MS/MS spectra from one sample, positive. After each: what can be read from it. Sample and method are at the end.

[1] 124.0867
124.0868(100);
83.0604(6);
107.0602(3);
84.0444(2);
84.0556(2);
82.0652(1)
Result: The ion is C6H10N3+. Retention time: 553 s.
Fragment ions: 82.0652 = C5H8N+; 83.0604 = C4H7N2+; 84.0556 = C3H6N3+; 107.0602 = C6H7N2+; 124.0868 = precursor

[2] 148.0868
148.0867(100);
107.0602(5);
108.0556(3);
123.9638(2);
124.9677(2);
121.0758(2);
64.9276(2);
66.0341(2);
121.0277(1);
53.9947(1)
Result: The ion is C8H10N3+. Retention time: 547 s.
Fragment ions: 66.0341 = C4H4N+; 107.0602 = C6H7N2+; 108.0556 = C5H6N3+; 121.0758 = C7H9N2+; 148.0867 = precursor

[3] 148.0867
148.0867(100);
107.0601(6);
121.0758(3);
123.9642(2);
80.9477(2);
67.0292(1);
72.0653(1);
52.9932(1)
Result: The ion is C8H10N3+. Retention time: 537 s.
Fragment ions: 67.0292 = C3H3N2+; 107.0601 = C6H7N2+; 121.0758 = C7H9N2+; 148.0867 = precursor

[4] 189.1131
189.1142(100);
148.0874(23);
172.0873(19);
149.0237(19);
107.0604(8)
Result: The ion is C10H13N4+. Retention time: 531 s.
Fragment ions: 107.0604 = C6H7N2+; 148.0874 = C8H10N3+; 172.0873 = C10H10N3+; 189.1142 = precursor

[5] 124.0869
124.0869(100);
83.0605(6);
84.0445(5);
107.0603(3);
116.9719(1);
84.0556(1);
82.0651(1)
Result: The ion is C6H10N3+. Class: Diazines. Retention time: 574 s.
Fragment ions: 82.0651 = C5H8N+; 83.0605 = C4H7N2+; 84.0556 = C3H6N3+; 107.0603 = C6H7N2+; 124.0869 = precursor

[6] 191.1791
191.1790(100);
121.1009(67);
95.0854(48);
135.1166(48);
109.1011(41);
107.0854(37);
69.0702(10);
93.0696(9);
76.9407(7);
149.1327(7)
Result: The ion is C14H23+. Retention time: 447 s.
Fragment ions: 69.0702 = C5H9+; 93.0696 = C7H9+; 95.0854 = C7H11+; 107.0854 = C8H11+; 109.1011 = C8H13+; 121.1009 = C9H13+; 135.1166 = C10H15+; 149.1327 = C11H17+; 191.1790 = precursor

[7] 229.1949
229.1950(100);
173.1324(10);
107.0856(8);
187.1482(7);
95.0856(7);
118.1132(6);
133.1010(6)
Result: The ion is C17H25+. Retention time: 423 s.
Fragment ions: 95.0856 = C7H11+; 107.0856 = C8H11+; 133.1010 = C10H13+; 173.1324 = C13H17+; 187.1482 = C14H19+; 229.1950 = precursor

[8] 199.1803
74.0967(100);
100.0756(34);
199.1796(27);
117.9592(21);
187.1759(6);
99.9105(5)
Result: C11H23N2O+; most likely C11H22N2O as [M+H]+. No structure assigned. Class: Organic carbonic acids and derivatives. Retention time: 565 s.
Ranked candidates for C11H22N2O [M+H]+: 0.38 3-cyclohexyl-1,1-diethylurea, CCN(CC)C(=O)NC1CCCCC1; 0.62 other
Fragment ions: 74.0967 = C4H12N+; 100.0756 = C5H10NO+; 199.1796 = precursor

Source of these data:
Species: Rattus norvegicus
Acquired on: Q Exactive
Preparation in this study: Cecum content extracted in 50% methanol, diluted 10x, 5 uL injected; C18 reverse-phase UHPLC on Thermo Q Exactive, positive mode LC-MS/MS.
This injection: material: cecum; method: C18 reverse phase, positive mode, Q Exactive; setting: site MI; extract: 50% MeOH
Project: CMI - SEED - Cecum Metabolomics
Repository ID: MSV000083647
